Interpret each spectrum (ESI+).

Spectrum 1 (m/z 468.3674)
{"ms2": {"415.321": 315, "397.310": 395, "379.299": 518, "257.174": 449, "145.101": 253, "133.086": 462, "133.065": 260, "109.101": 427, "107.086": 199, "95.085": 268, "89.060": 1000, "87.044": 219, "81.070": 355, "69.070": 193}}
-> C27H50NO5+; most likely C27H46O5 as [M+NH4]+. No structure assigned. Class: Steroids and steroid derivatives. Confidence 0.97. Retention 284 s.
Annotated peaks: 69.070 C5H9+ | 81.070 C6H9+ | 87.044 C4H7O2+ | 95.085 C7H11+ | 107.086 C8H11+ | 109.101 C8H13+ | 133.065 C9H9O+ | 145.101 C11H13+ | 257.174 C14H25O4+ | 379.299 C27H39O+ | 397.310 C27H41O2+ | 415.321 C27H43O3+

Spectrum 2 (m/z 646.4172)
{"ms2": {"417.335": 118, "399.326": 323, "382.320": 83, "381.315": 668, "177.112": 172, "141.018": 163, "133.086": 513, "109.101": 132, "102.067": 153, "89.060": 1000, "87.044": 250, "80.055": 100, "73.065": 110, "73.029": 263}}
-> C33H60NO11+; most likely C33H56O11 as [M+NH4]+. No structure assigned. Confidence 0.92. Retention 279 s.
Annotated peaks: 73.029 C3H5O2+ | 73.065 C4H9O+ | 87.044 C4H7O2+ | 89.060 C4H9O2+ | 109.101 C8H13+ | 141.018 C6H5O4+ | 177.112 C8H17O4+ | 417.335 C27H45O3+

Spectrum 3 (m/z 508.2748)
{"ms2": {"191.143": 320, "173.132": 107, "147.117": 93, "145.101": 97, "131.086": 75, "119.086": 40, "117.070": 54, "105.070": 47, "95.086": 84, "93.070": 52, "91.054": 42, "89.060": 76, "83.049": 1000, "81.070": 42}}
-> C23H42NO11+; most likely C23H38O11 as [M+NH4]+. No structure assigned. Confidence 0.90. Retention 277 s.
Annotated peaks: 81.070 C6H9+ | 83.049 C5H7O+ | 89.060 C4H9O2+ | 91.054 C7H7+ | 93.070 C7H9+ | 95.086 C7H11+ | 105.070 C8H9+ | 117.070 C9H9+ | 119.086 C9H11+ | 131.086 C10H11+ | 145.101 C11H13+ | 147.117 C11H15+ | 173.132 C13H17+ | 191.143 C13H19O+

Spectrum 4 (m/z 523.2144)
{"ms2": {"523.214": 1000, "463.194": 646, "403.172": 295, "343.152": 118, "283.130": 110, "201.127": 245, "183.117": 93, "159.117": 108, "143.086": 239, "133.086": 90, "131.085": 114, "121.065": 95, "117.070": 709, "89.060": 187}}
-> C24H36NaO11+; most likely C24H36O11 as [M+Na]+. No structure assigned. Confidence 0.96. Retention 280 s.
Annotated peaks: 89.060 C4H9O2+ | 117.070 C9H9+ | 121.065 C8H9O+ | 131.085 C10H11+ | 143.086 C11H11+ | 159.117 C12H15+ | 183.117 C14H15+ | 201.127 C14H17O+ | 283.130 C16H20NaO3+ | 343.152 C18H24NaO5+ | 403.172 C20H28NaO7+ | 463.194 C22H32NaO9+ | 523.214 C24H36NaO11+ precursor

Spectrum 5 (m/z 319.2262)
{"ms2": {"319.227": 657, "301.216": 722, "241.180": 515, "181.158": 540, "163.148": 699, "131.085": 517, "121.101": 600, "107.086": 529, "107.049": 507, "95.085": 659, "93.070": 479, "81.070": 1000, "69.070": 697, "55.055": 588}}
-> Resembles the [M+H-H2O]+ spectrum of FA 20:3;O (m/z 305.2475); the precursor differs by +O -H2. That gives C20H31O3+. The scaffold is a hypothesis. Retention 284 s.
Annotated peaks: 55.055 C4H7+ | 69.070 C5H9+ | 81.070 C6H9+ | 93.070 C7H9+ | 95.085 C7H11+ | 107.049 C7H7O+ | 107.086 C8H11+ | 121.101 C9H13+ | 131.085 C10H11+ | 163.148 C12H19+ | 301.216 C20H29O2+ | 319.227 C20H31O3+ precursor

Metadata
Source: Homo sapiens
Acquired on: Q Exactive
Study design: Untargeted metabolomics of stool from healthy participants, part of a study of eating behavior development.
Sample: extract: ethanol-water (9:1); clinical group: healthy; method: C18 RP-UHPLC, Q Exactive, positive mode; material: stool
Data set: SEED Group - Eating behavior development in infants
